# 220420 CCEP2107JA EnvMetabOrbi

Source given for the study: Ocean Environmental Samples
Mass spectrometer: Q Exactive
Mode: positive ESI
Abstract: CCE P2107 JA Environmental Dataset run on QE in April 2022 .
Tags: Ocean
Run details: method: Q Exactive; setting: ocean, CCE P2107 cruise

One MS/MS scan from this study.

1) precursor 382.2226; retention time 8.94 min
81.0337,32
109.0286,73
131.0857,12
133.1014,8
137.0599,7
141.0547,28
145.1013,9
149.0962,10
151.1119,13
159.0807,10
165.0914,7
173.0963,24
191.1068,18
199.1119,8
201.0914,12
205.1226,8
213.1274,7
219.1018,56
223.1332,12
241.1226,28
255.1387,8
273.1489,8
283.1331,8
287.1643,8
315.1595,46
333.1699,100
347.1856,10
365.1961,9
Ion C20H32NO6+, likely [M+NH4]+ of C20H28O6; structure open.
Assigned peaks: m/z 81.0337 C5H5O+; m/z 109.0286 C6H5O2+; m/z 131.0857 C10H11+; m/z 137.0599 C8H9O2+; m/z 141.0547 C7H9O3+; m/z 149.0962 C10H13O+; m/z 151.1119 C10H15O+; m/z 159.0807 C11H11O+; m/z 165.0914 C10H13O2+; m/z 173.0963 C12H13O+; m/z 191.1068 C12H15O2+; m/z 199.1119 C14H15O+; m/z 201.0914 C13H13O2+; m/z 205.1226 C13H17O2+; m/z 219.1018 C13H15O3+; m/z 223.1332 C13H19O3+; m/z 255.1387 C17H19O2+; m/z 273.1489 C17H21O3+; m/z 283.1331 C18H19O3+ (C2H13NO3 lost); m/z 287.1643 C18H23O3+ (C2H9NO3 lost); m/z 315.1595 C19H23O4+ (CH9NO2 lost); m/z 333.1699 C19H25O5+ (CH7NO lost); m/z 347.1856 C20H27O5+ (H2O + NH3 lost); m/z 365.1961 C20H29O6+ (NH3 lost)
